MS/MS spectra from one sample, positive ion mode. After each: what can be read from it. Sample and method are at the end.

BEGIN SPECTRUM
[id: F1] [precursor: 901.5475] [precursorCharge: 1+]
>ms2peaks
- 67.0551 [5] <C5H7+>
- 69.0705 [8] <C5H9+>
- 81.0704 [12] <C6H9+>
- 83.0860 [7] <C6H11+>
- 95.0857 [11] <C7H11+>
- 107.0859 [11] <C8H11+>
- 109.1012 [9] <C8H13+>
- 111.1174 [6] <C8H15+>
- 121.1015 [7] <C9H13+>
- 135.1161 [6] <C10H15+>
- 291.8331 [6]
- 517.2272 [5]
- 529.2191 [10]
- 545.2172 [61] <C33H29N4O4+>
- 573.2115 [20]
- 595.1590 [5]
- 595.2514 [10]
- 600.7964 [6]
- 601.5187 [8]
- 603.5317 [10]
- 605.2393 [100] <C35H33N4O6+>
- 617.7590 [5]
- 623.2487 [54] <C35H35N4O7+>
END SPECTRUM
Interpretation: Ion C55H73N4O7+, likely [M+H]+ of C55H72N4O7; structure open. Class: Tetrapyrroles and derivatives. Eluted at 1175 s.
Candidates for C55H72N4O7 [M+H]+, with the chance of each: C=Cc1c(C)c2cc3nc(c4c5[nH]c(cc6nc(cc1[nH]2)C(C=O)=C6CC)c(C)c5C(=O)C4(O)C(=O)OC)C(CCC(=O)OCC=C(C)CCCC(C)CCCC(C)CCCC(C)C)C3C (45%); something else (55%)

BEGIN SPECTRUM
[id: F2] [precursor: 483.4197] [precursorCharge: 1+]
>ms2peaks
- 69.0704 [21] <C5H9+>
- 81.0704 [69] <C6H9+>
- 83.0859 [14] <C6H11+>
- 93.0702 [15] <C7H9+>
- 95.0859 [78] <C7H11+>
- 97.1014 [13] <C7H13+>
- 105.0703 [12] <C8H9+>
- 107.0858 [29] <C8H11+>
- 109.1014 [52] <C8H13+>
- 119.0856 [23] <C9H11+>
- 121.1012 [59] <C9H13+>
- 123.1168 [32] <C9H15+>
- 125.0961 [12] <C8H13O+>
- 133.1010 [15] <C10H13+>
- 135.1170 [37] <C10H15+>
- 137.1326 [27] <C10H17+>
- 139.1117 [20] <C9H15O+>
- 147.1163 [23] <C11H15+>
- 149.1325 [29] <C11H17+>
- 151.1115 [15] <C10H15O+>
- 159.1167 [13] <C12H15+>
- 161.1326 [32] <C12H17+>
- 163.1480 [28] <C12H19+>
- 173.1328 [11] <C13H17+>
- 175.1481 [53] <C13H19+>
- 177.1634 [16] <C13H21+>
- 187.1479 [13] <C14H19+>
- 189.1638 [26] <C14H21+>
- 201.1637 [14] <C15H21+>
- 203.1794 [17] <C15H23+>
- 241.1947 [11] <C18H25+>
- 275.2372 [14] <C19H31O+>
- 277.2147 [16]
- 447.3974 [11] <C33H51+ (2 H2O lost)>
- 465.4104 [39] <C33H53O+ (H2O lost)>
- 483.4223 [100] <precursor>
END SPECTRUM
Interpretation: Composition C33H55O2+; not identified further. Eluted at 1242 s.

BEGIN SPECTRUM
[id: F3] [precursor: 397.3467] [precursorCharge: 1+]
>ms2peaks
- 55.0548 [6] <C4H7+>
- 68.0945 [9]
- 69.0704 [10] <C5H9+>
- 81.0704 [42] <C6H9+>
- 93.0703 [12] <C7H9+>
- 95.0859 [30] <C7H11+>
- 97.1017 [6] <C7H13+>
- 105.0701 [7] <C8H9+>
- 107.0859 [12] <C8H11+>
- 109.1013 [29] <C8H13+>
- 113.0961 [6] <C7H13O+>
- 119.0859 [12] <C9H11+>
- 121.1013 [26] <C9H13+>
- 123.1169 [19] <C9H15+>
- 133.1011 [10] <C10H13+>
- 135.1167 [17] <C10H15+>
- 137.0962 [6] <C9H13O+>
- 137.1326 [12] <C10H17+>
- 145.1011 [8] <C11H13+>
- 147.1169 [15] <C11H15+>
- 149.1327 [22] <C11H17+>
- 159.1168 [9] <C12H15+>
- 161.1326 [12] <C12H17+>
- 163.1480 [15] <C12H19+>
- 173.1324 [9] <C13H17+>
- 175.1482 [11] <C13H19+>
- 177.1636 [12] <C13H21+>
- 187.1478 [6] <C14H19+>
- 189.1638 [8] <C14H21+>
- 191.1790 [10] <C14H23+>
- 201.1634 [6] <C15H21+>
- 215.1794 [6] <C16H23+>
- 217.1952 [7] <C16H25+>
- 339.3051 [6] <C25H39+ (C3H6O lost)>
- 379.3365 [18] <C28H43+ (H2O lost)>
- 397.3457 [100] <precursor>
END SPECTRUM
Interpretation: Composition C28H45O+; not identified further. Class: Steroids and steroid derivatives. Eluted at 1220 s.

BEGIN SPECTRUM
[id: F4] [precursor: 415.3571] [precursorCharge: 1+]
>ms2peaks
- 69.0705 [23] <C5H9+>
- 81.0703 [68] <C6H9+>
- 89.0601 [34]
- 93.0703 [26] <C7H9+>
- 95.0858 [58] <C7H11+>
- 99.0445 [15] <C5H7O2+>
- 99.0807 [14] <C6H11O+>
- 107.0859 [24] <C8H11+>
- 109.1014 [46] <C8H13+>
- 119.0859 [15] <C9H11+>
- 121.1015 [35] <C9H13+>
- 123.1169 [39] <C9H15+>
- 125.0964 [12] <C8H13O+>
- 127.0757 [9] <C7H11O2+>
- 133.0858 [22]
- 133.1011 [12] <C10H13+>
- 135.1167 [36] <C10H15+>
- 137.1323 [23] <C10H17+>
- 141.0908 [15] <C8H13O2+>
- 147.1166 [12] <C11H15+>
- 149.1324 [32] <C11H17+>
- 151.1121 [13] <C10H15O+>
- 155.1068 [10] <C9H15O2+>
- 161.1329 [12] <C12H17+>
- 163.1481 [20] <C12H19+>
- 173.1323 [8] <C13H17+>
- 175.1482 [11] <C13H19+>
- 177.1124 [9]
- 177.1637 [12] <C13H21+>
- 189.1635 [10] <C14H21+>
- 201.1632 [10] <C15H21+>
- 205.1948 [10] <C15H25+>
- 229.1945 [9] <C17H25+>
- 379.3375 [10]
- 397.3456 [21] <C28H45O+ (H2O lost)>
- 415.3591 [100] <precursor>
END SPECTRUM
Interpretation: Composition C28H47O2+; not identified further. Eluted at 1218 s.

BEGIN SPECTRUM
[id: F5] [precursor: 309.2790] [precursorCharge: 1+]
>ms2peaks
- 57.0708 [11] <C4H9+>
- 57.0731 [3]
- 59.0497 [8] <C3H7O+>
- 67.0546 [2] <C5H7+>
- 68.0943 [10]
- 69.0704 [8] <C5H9+>
- 71.0860 [5] <C5H11+>
- 81.0704 [11] <C6H9+>
- 83.0858 [9] <C6H11+>
- 85.1016 [4] <C6H13+>
- 95.0860 [14] <C7H11+>
- 97.1015 [11] <C7H13+>
- 107.0857 [3] <C8H11+>
- 109.0653 [3] <C7H9O+>
- 109.1015 [14] <C8H13+>
- 111.1170 [4] <C8H15+>
- 117.0908 [5] <C6H13O2+>
- 121.1011 [4] <C9H13+>
- 123.0802 [2] <C8H11O+>
- 123.1171 [13] <C9H15+>
- 125.1321 [2] <C9H17+>
- 135.1173 [4] <C10H15+>
- 137.0956 [2] <C9H13O+>
- 137.1326 [5] <C10H17+>
- 165.1629 [3] <C12H21+>
- 175.1329 [2]
- 175.1480 [3]
- 193.1946 [2] <C14H25+>
- 263.2710 [3]
- 268.8646 [2]
- 270.1263 [2]
- 286.0098 [8]
- 291.1961 [11]
- 291.2677 [5] <C20H35O+ (H2O lost)>
- 304.0235 [3]
- 309.2786 [100] <precursor>
END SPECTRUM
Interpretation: Composition C20H37O2+; not identified further. Eluted at 1220 s.

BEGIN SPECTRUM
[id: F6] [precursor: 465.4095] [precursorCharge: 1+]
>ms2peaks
- 69.0705 [17] <C5H9+>
- 81.0704 [60] <C6H9+>
- 83.0861 [8] <C6H11+>
- 85.0654 [5] <C5H9O+>
- 93.0702 [11] <C7H9+>
- 95.0859 [37] <C7H11+>
- 97.1017 [6] <C7H13+>
- 105.0705 [7] <C8H9+>
- 107.0858 [14] <C8H11+>
- 109.1015 [34] <C8H13+>
- 113.0964 [10] <C7H13O+>
- 119.0855 [11] <C9H11+>
- 121.1013 [26] <C9H13+>
- 123.1170 [18] <C9H15+>
- 133.1014 [11] <C10H13+>
- 135.1167 [17] <C10H15+>
- 137.1326 [11] <C10H17+>
- 145.1019 [7] <C11H13+>
- 147.1172 [15] <C11H15+>
- 149.1328 [25] <C11H17+>
- 159.1173 [10] <C12H15+>
- 161.1326 [13] <C12H17+>
- 163.1483 [12] <C12H19+>
- 173.1333 [10] <C13H17+>
- 175.1492 [9]
- 177.1642 [5] <C13H21+>
- 187.1490 [8] <C14H19+>
- 189.1640 [10] <C14H21+>
- 191.1802 [9] <C14H23+>
- 201.1646 [8] <C15H21+>
- 203.1797 [7] <C15H23+>
- 217.1953 [6] <C16H25+>
- 229.1956 [5] <C17H25+>
- 424.4904 [7]
- 447.4009 [14]
- 465.4116 [100] <precursor>
END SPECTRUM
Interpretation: Best formula C33H52O as [M+H]+; not identified further. Eluted at 1179 s.

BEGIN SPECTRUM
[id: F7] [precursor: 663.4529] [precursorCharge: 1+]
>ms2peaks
- 439.2035 [27] <C26H32O4P+>
- 495.2651 [100] <C30H40O4P+>
- 551.3286 [31] <C34H48O4P+>
- 607.3909 [41] <C38H56O4P+ (C4H8 lost)>
- 663.4520 [69] <precursor>
END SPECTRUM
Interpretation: C42H63O4P, seen as [M+H]+. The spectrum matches Tris(2,4-di-tert-butylphenyl)phosphate, CC(C)(C)c1ccc(OP(=O)(Oc2ccc(C(C)(C)C)cc2C(C)(C)C)Oc2ccc(C(C)(C)C)cc2C(C)(C)C)c(C(C)(C)C)c1 (MSI level 2). Belongs to Organic phosphoric acids and derivatives. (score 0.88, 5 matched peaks). Eluted at 1177 s.

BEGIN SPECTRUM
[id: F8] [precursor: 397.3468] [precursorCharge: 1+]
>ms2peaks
- 69.0705 [2] <C5H9+>
- 81.0703 [12] <C6H9+>
- 93.0702 [4] <C7H9+>
- 95.0859 [10] <C7H11+>
- 97.1016 [2] <C7H13+>
- 105.0700 [2] <C8H9+>
- 107.0856 [5] <C8H11+>
- 109.1014 [12] <C8H13+>
- 113.0962 [3] <C7H13O+>
- 119.0855 [3] <C9H11+>
- 121.1015 [8] <C9H13+>
- 123.1165 [5] <C9H15+>
- 133.1010 [4] <C10H13+>
- 135.1168 [8] <C10H15+>
- 137.1325 [3] <C10H17+>
- 145.1007 [2] <C11H13+>
- 147.1165 [4] <C11H15+>
- 149.1323 [7] <C11H17+>
- 159.1165 [3] <C12H15+>
- 161.1324 [6] <C12H17+>
- 163.1483 [6] <C12H19+>
- 173.1324 [3] <C13H17+>
- 175.1483 [4] <C13H19+>
- 177.1639 [4] <C13H21+>
- 187.1479 [5] <C14H19+>
- 189.1640 [3] <C14H21+>
- 201.1637 [3] <C15H21+>
- 203.1797 [4] <C15H23+>
- 215.1798 [3] <C16H23+>
- 217.1949 [3] <C16H25+>
- 229.1949 [3] <C17H25+>
- 231.2108 [3] <C17H27+>
- 243.2110 [2] <C18H27+>
- 271.2419 [3] <C20H31+>
- 379.3363 [5] <C28H43+ (H2O lost)>
- 397.3462 [100] <precursor>
END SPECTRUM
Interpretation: Composition C28H45O+; not identified further. Class: Steroids and steroid derivatives. Eluted at 1197 s.
Candidates for C28H44O [M+H]+, with the chance of each: ergosta-5,7,24(28)-trien-3beta-ol, C=C(CCC(C)C1CCC2C3=CC=C4CC(O)CCC4(C)C3CCC21C)C(C)C (8%); Vitamin D2, C=C1CCC(O)CC1=CC=C1CCCC2(C)C1CCC2C(C)C=CC(C)C(C)C (5%); something else (87%)

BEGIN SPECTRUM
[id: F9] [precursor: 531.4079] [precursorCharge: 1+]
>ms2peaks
- 57.0706 [24]
- 69.0705 [5]
- 71.0862 [23] <C5H11+>
- 73.0290 [21] <C3H5O2+>
- 83.0860 [5] <C6H11+>
- 85.1017 [20] <C6H13+>
- 97.1016 [14] <C7H13+>
- 105.0008 [100] <C3H5O2S+>
- 111.1171 [10] <C8H15+>
- 123.0111 [9] <C3H7O3S+>
- 273.1879 [13] <C15H29O2S+>
- 291.1983 [11] <C15H31O3S+>
- 345.2088 [19] <C18H33O4S+>
- 531.4077 [41] <precursor>
END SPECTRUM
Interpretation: C30H58O5S, [M+H]+: O=C(CCSCCC(=O)OCCCCCCCCCCCC)OCCCCCCC(O)CCCCC or an isomer (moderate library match). Chain, branch and double-bond positions are not determined. Class: Organic acids and derivatives / Carboxylic acids and derivatives. Eluted at 1209 s.

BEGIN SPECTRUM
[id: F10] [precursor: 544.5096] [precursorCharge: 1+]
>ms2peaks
- 121.0649 [75] <C8H9O+>
- 138.0913 [39] <C8H12NO+>
- 544.5087 [100] <precursor>
END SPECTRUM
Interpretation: Level 2: n-(4-Hydroxyphenethyl)octacosanamide | C36H65NO2 | [M+H]+ | C(CCCC)CCCCCCCCCCCCCCCCCCCCCCC(=O)NCCc1ccc(O)cc1 The spectrum does not place double bonds or branches. (Benzenoids / Phenols). Eluted at 1237 s.

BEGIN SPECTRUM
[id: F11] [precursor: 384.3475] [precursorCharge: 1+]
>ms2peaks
- 69.0704 [5] <C5H9+>
- 81.0702 [6] <C6H9+>
- 83.0860 [6] <C6H11+>
- 97.1014 [6] <C7H13+>
- 100.0762 [6] <C5H10NO+>
- 111.1171 [5] <C8H15+>
- 303.3058 [8]
- 321.3147 [11] <C22H41O+ (CH5NO2 lost)>
- 338.3414 [100] <C22H44NO+ (CH2O2 lost)>
END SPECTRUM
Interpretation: Ion C23H46NO3+, likely [M+H]+ of C23H45NO3; structure open. Class: Fatty Acyls. Eluted at 1196 s.

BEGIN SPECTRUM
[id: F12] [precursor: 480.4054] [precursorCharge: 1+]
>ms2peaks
- 57.0706 [16] <C4H9+>
- 69.0703 [7] <C5H9+>
- 71.0498 [27] <C4H7O+>
- 71.0861 [16] <C5H11+>
- 73.0287 [4] <C3H5O2+>
- 81.0702 [8] <C6H9+>
- 83.0858 [11] <C6H11+>
- 85.1016 [15] <C6H13+>
- 95.0859 [13] <C7H11+>
- 97.1017 [20] <C7H13+>
- 109.1013 [13] <C8H13+>
- 111.1168 [17] <C8H15+>
- 123.1171 [15] <C9H15+>
- 125.0602 [25] <C7H9O2+>
- 125.1327 [7] <C9H17+>
- 127.0393 [22] <C6H7O3+>
- 137.0595 [7] <C8H9O2+>
- 137.1324 [7] <C10H17+>
- 151.1478 [6] <C11H19+>
- 165.1638 [5] <C12H21+>
- 167.0703 [42] <C9H11O3+>
- 226.2158 [7] <C14H28NO+>
- 319.3350 [7]
- 337.3463 [18] <C23H45O+>
- 403.3572 [29] <C27H47O2+ (C2H7NO2 lost)>
- 445.3678 [16] <C29H49O3+ (H2O + NH3 lost)>
- 463.3779 [100] <C29H51O4+ (NH3 lost)>
END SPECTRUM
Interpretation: Composition C29H54NO4+; not identified further. Eluted at 1229 s.

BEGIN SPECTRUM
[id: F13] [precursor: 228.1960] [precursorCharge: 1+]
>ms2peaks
- 55.0549 [7] <C4H7+>
- 67.0548 [14] <C5H7+>
- 69.0705 [18] <C5H9+>
- 71.0497 [7] <C4H7O+>
- 81.0704 [28] <C6H9+>
- 83.0860 [42] <C6H11+>
- 85.0653 [7] <C5H9O+>
- 93.0702 [8] <C7H9+>
- 95.0859 [71] <C7H11+>
- 97.0653 [9] <C6H9O+>
- 97.1015 [33] <C7H13+>
- 105.0703 [5] <C8H9+>
- 107.0859 [6] <C8H11+>
- 109.1015 [60] <C8H13+>
- 111.0807 [15] <C7H11O+>
- 111.1170 [7] <C8H15+>
- 115.0755 [5] <C6H11O2+>
- 119.0857 [14] <C9H11+>
- 121.1013 [7] <C9H13+>
- 123.0808 [6] <C8H11O+>
- 123.1169 [9] <C9H15+>
- 125.0964 [5] <C8H13O+>
- 129.0911 [8] <C7H13O2+ (C6H13N lost)>
- 133.1012 [18] <C10H13+ (C3H13NO2 lost)>
- 135.1170 [8] <C10H15+ (C3H11NO2 lost)>
- 137.0960 [10]
- 147.1169 [11] <C11H15+ (C2H11NO2 lost)>
- 149.1325 [8] <C11H17+ (C2H9NO2 lost)>
- 151.1119 [7] <C10H15O+ (C3H11NO lost)>
- 151.1482 [15] <C11H19+ (C2H7NO2 lost)>
- 155.1063 [4] <C9H15O2+ (C4H11N lost)>
- 175.1481 [100] <C13H19+ (2 H2O + NH3 lost)>
- 193.1587 [61] <C13H21O+ (H2O + NH3 lost)>
- 210.1855 [5] <C13H24NO+ (H2O lost)>
- 211.1692 [22] <C13H23O2+ (NH3 lost)>
- 228.1966 [36] <precursor>
END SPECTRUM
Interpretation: Composition C13H26NO2+; not identified further. Class: Fatty Acyls. Eluted at 1186 s.

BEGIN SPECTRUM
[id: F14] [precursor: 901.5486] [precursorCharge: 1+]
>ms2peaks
- 67.0547 [6] <C5H7+>
- 69.0703 [6] <C5H9+>
- 77.0083 [4]
- 81.0703 [18] <C6H9+>
- 83.0861 [7] <C6H11+>
- 95.0860 [10] <C7H11+>
- 97.1015 [5] <C7H13+>
- 107.0859 [5] <C8H11+>
- 109.1015 [12] <C8H13+>
- 111.1167 [4] <C8H15+>
- 121.1008 [5] <C9H13+>
- 135.1163 [7] <C10H15+>
- 529.2211 [7]
- 538.5353 [5]
- 545.2182 [41] <C33H29N4O4+>
- 547.2322 [14] <C30H33N3O7+•>
- 563.2309 [5]
- 573.2128 [14] <C34H29N4O5+>
- 601.5156 [12]
- 603.5362 [8]
- 605.1481 [7]
- 605.2399 [100] <C35H33N4O6+>
- 606.2509 [6]
- 607.2545 [12] <C35H35N4O6+>
- 623.2499 [35] <C35H35N4O7+>
- 863.4471 [4]
- 883.5349 [15] <C55H71N4O6+ (H2O lost)>
- 901.5465 [23] <precursor>
END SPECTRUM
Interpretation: Ion C55H73N4O7+, likely [M+H]+ of C55H72N4O7; structure open. Class: Tetrapyrroles and derivatives. Eluted at 1232 s.
Candidates for C55H72N4O7 [M+H]+, with the chance of each: C=Cc1c(C)c2cc3nc(c4c5[nH]c(cc6nc(cc1[nH]2)C(C=O)=C6CC)c(C)c5C(=O)C4(O)C(=O)OC)C(CCC(=O)OCC=C(C)CCCC(C)CCCC(C)CCCC(C)C)C3C (45%); something else (55%)

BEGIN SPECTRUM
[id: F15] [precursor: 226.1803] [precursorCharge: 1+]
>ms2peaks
- 67.0548 [23] <C5H7+>
- 69.0705 [4] <C5H9+>
- 79.0548 [6] <C6H7+>
- 81.0704 [64] <C6H9+>
- 83.0860 [11] <C6H11+>
- 91.0544 [7] <C7H7+>
- 93.0702 [23] <C7H9+>
- 95.0859 [62] <C7H11+>
- 97.0651 [9] <C6H9O+>
- 97.1014 [5] <C7H13+>
- 107.0858 [41] <C8H11+>
- 109.0653 [5] <C7H9O+>
- 109.1014 [10] <C8H13+>
- 111.0807 [9] <C7H11O+>
- 114.0913 [5] <C6H12NO+>
- 117.0702 [6] <C9H9+>
- 121.1013 [16] <C9H13+>
- 125.0962 [5] <C8H13O+>
- 131.0856 [25] <C10H11+ (C3H13NO2 lost)>
- 135.1170 [5] <C10H15+ (C3H9NO2 lost)>
- 145.1004 [4] <C11H13+ (C2H11NO2 lost)>
- 147.1169 [15] <C11H15+ (C2H9NO2 lost)>
- 149.1324 [19] <C11H17+ (C2H7NO2 lost)>
- 161.9693 [15]
- 163.1480 [39] <C12H19+ (CH5NO2 lost)>
- 173.1324 [100] <C13H17+ (2 H2O + NH3 lost)>
- 180.1746 [11] <C12H22N+ (CH2O2 lost)>
- 181.1591 [5] <C12H21O+ (CH3NO lost)>
- 184.9858 [7]
- 191.1429 [36] <C13H19O+ (H2O + NH3 lost)>
- 198.1853 [5] <C12H24NO+ (CO lost)>
- 208.1700 [9] <C13H22NO+ (H2O lost)>
- 209.1535 [46] <C13H21O2+ (NH3 lost)>
- 226.1800 [88] <precursor>
END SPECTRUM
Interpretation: Composition C13H24NO2+; not identified further. Eluted at 1171 s.

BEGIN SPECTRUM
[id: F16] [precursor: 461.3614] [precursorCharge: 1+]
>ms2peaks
- 57.0706 [28] <C4H9+>
- 67.9086 [32]
- 69.0704 [19] <C5H9+>
- 71.0861 [21] <C5H11+>
- 81.0704 [34] <C6H9+>
- 83.0859 [23] <C6H11+>
- 85.1015 [13] <C6H13+>
- 95.0860 [39] <C7H11+>
- 97.1016 [27] <C7H13+>
- 109.1015 [31] <C8H13+>
- 111.1171 [27] <C8H15+>
- 123.1171 [18] <C9H15+>
- 125.1327 [11] <C9H17+>
- 135.1167 [11] <C10H15+>
- 137.0599 [14] <C8H9O2+>
- 137.1326 [15] <C10H17+>
- 139.0755 [33] <C8H11O2+>
- 149.1322 [12] <C11H17+>
- 151.0751 [13] <C9H11O2+>
- 151.1482 [11] <C11H19+>
- 165.0546 [15] <C9H9O3+>
- 167.0704 [25] <C9H11O3+>
- 177.0910 [60] <C11H13O2+>
- 181.0863 [16] <C10H13O3+>
- 193.0862 [20] <C11H13O3+>
- 195.1013 [14] <C11H15O3+>
- 205.1221 [17] <C13H17O2+>
- 237.1117 [36] <C13H17O4+>
- 263.2729 [19] <C19H35+>
- 287.2737 [14] <C21H35+>
- 305.2836 [22] <C21H37O+>
- 311.2938 [18] <C20H39O2+>
- 397.3461 [37] <C28H45O+ (CH2O2 + H2O lost)>
- 401.3409 [16] <C27H45O2+ (C2H4O2 lost)>
- 425.3410 [48] <C29H45O2+ (2 H2O lost)>
- 443.3511 [100] <C29H47O3+ (H2O lost)>
END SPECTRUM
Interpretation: Composition C29H49O4+; not identified further. Eluted at 1185 s.

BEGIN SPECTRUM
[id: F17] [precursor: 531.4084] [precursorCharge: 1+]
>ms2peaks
- 57.0705 [23]
- 69.0704 [5]
- 71.0861 [26] <C5H11+>
- 73.0289 [18] <C3H5O2+>
- 81.0701 [4]
- 83.0860 [7] <C6H11+>
- 85.1016 [21] <C6H13+>
- 95.0859 [6]
- 97.1015 [14] <C7H13+>
- 105.0007 [100] <C3H5O2S+>
- 111.1173 [9] <C8H15+>
- 123.0113 [8] <C3H7O3S+>
- 273.1884 [14] <C15H29O2S+>
- 291.1991 [12] <C15H31O3S+>
- 345.2086 [21] <C18H33O4S+>
END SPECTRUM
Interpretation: [M+H]+ of C30H58O5S; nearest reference CCCCCCCCCCCCOC(=O)CCSCCC(=O)OCCCCCCC(O)CCCCC, or a close isomer. Chain, branch and double-bond positions are not determined. Class: Carboxylic acids and derivatives. Eluted at 1230 s.

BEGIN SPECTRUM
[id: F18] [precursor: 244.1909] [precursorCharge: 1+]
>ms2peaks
- 55.0548 [6] <C4H7+>
- 57.0705 [5] <C4H9+>
- 67.0548 [11] <C5H7+>
- 69.0705 [13] <C5H9+>
- 71.0861 [8] <C5H11+>
- 81.0704 [34] <C6H9+>
- 83.0860 [45] <C6H11+>
- 85.0652 [9] <C5H9O+>
- 93.0702 [9] <C7H9+>
- 95.0859 [20] <C7H11+>
- 97.0652 [8] <C6H9O+>
- 97.1015 [45] <C7H13+>
- 99.0808 [5]
- 107.0859 [17] <C8H11+>
- 109.1013 [5] <C8H13+>
- 111.0808 [11] <C7H11O+>
- 111.1170 [9]
- 121.1013 [21] <C9H13+>
- 123.1168 [4] <C9H15+>
- 125.0961 [6] <C8H13O+>
- 163.1480 [100] <C12H19+ (CH7NO3 lost)>
- 173.1323 [4] <C13H17+ (H9NO3 lost)>
- 181.1586 [99] <C12H21O+ (CH5NO2 lost)>
- 198.1853 [16] <C12H24NO+ (CH2O2 lost)>
- 209.1541 [12] <C13H21O2+ (H2O + NH3 lost)>
- 226.1801 [13] <C13H24NO2+ (H2O lost)>
- 227.1640 [9] <C13H23O3+ (NH3 lost)>
- 244.1908 [35] <precursor>
END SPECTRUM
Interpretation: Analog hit: Brassylic acid | O=C(O)CCCCCCCCCCCC(=O)O | [M+H]+ | delta -0.9840 | +HN -O. Likely C13H25NO3, observed as [M+H]+. Likely change: O replaced by NH (such as acid to amide). The link is tentative. Eluted at 1188 s.

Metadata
Species: Solanum
Instrument: Q Exactive Plus
Preparation in this study: Herbarium plant material extracted; LC-MS/MS on Q Exactive Plus in positive mode.
Material: herbarium plant specimen
Method: positive mode, Q Exactive Plus
Study: RFA Herbarium Solanum samples 2018
